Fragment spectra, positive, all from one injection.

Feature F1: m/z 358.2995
85.030; 100.0 C4H5O2+ / 105.035; 42.4 C7H5O+ / 121.031; 42.8 C7H5O2+ / 133.068; 9.4 / 144.103; 10.7 C7H14NO2+ / 163.078; 51.6 C10H11O2+ (C10H29NO2 lost) / 179.073; 21.5 / 299.227; 23.8 C17H31O4+ (C3H9N lost) / 356.355; 22.4 / 358.299; 70.8 C20H40NO4+ (precursor)
Annotation: Ion formula C20H40NO4+; adduct and structure open. Retention time: 356 s.

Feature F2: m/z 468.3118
85.030; 6.0 C4H5O2+ / 104.109; 18.1 C5H14NO+ / 109.102; 8.4 C8H13+ / 125.001; 6.1 C2H6O4P+ / 126.023; 6.2 / 135.119; 7.1 C10H15+ / 149.137; 6.0 / 184.076; 100.0 / 185.078; 5.6 / 189.164; 5.5 C14H21+
Annotation: Ion formula C22H47NO7P+; adduct and structure open. Retention time: 356 s.

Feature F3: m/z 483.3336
125.098; 28.6 C8H13O+ / 189.114; 19.5 C9H17O4+ / 319.229; 16.6 C20H31O3+ (C7H16O4 lost) / 401.308; 56.0 C26H41O3+ (CH6O4 lost) / 419.319; 34.9 C26H43O4+ (CH2O2 + H2O lost) / 429.304; 100.0 C27H41O4+ (3 H2O lost) / 430.306; 34.6 / 447.314; 91.5 C27H43O5+ (2 H2O lost) / 448.317; 23.7 / 465.324; 54.9 C27H45O6+ (H2O lost)
Annotation: Ion formula C27H47O7+; adduct and structure open. Retention time: 381 s.

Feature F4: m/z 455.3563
109.103; 22.7 C8H13+ / 121.104; 35.8 C9H13+ / 135.119; 23.0 C10H15+ / 140.073; 24.8 / 149.135; 45.8 C11H17+ / 255.214; 21.1 C19H27+ / 437.349; 100.0 C30H45O2+ (H2O lost) / 438.352; 27.2 / 452.329; 22.4 / 453.344; 40.5
Annotation: Ion formula C30H47O3+; adduct and structure open. Retention time: 508 s.

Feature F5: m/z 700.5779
252.269; 9.7 C17H34N+ / 264.271; 100.0 C18H34N+ / 265.274; 20.1 / 282.282; 11.6 / 502.499; 6.2 C34H64NO+ (C6H14O7 lost) / 520.513; 12.9 / 521.520; 7.1 / 682.564; 8.3 C40H76NO7+ (H2O lost) / 697.565; 8.7 / 698.564; 7.3
Annotation: C40H77NO8, [M+H]+: HexCer 18:1;O2/16:0 or an isomer (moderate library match). Retention time: 598 s.

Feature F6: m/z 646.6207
250.256; 7.6 C17H32N+ / 252.271; 12.9 C17H34N+ / 262.255; 97.5 C18H32N+ / 263.257; 18.6 / 264.270; 100.0 C18H34N+ / 265.273; 14.1 / 280.265; 19.1 C18H34NO+ / 282.282; 21.0 C18H36NO+ / 337.108; 57.4 / 628.612; 18.1 C42H78NO2+ (H2O lost)
Annotation: C42H80NO3+; most likely C42H79NO3 as [M+H]+. No structure assigned. Retention time: 608 s.

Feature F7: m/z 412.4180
83.086; 7.4 C6H11+ / 95.087; 7.8 C7H11+ / 97.101; 9.3 C7H13+ / 123.082; 5.4 C8H11O+ / 150.069; 12.8 / 151.076; 100.0 / 152.084; 8.6 / 191.108; 13.5 / 394.408; 14.6 C26H52NO+ (H2O lost) / 412.417; 7.5 C26H54NO2+ (precursor)
Annotation: Level 4: C26H53NO2 | [M+H]+. Retention time: 625 s.

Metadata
Organism: Homo sapiens
Acquired on: maXis
Preparation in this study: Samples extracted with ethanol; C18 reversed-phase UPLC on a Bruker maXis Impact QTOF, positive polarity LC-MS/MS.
Clinical group: healthy late preterm infant
Method: C18 RP-UPLC maXis Impact positive mode
Material: feces
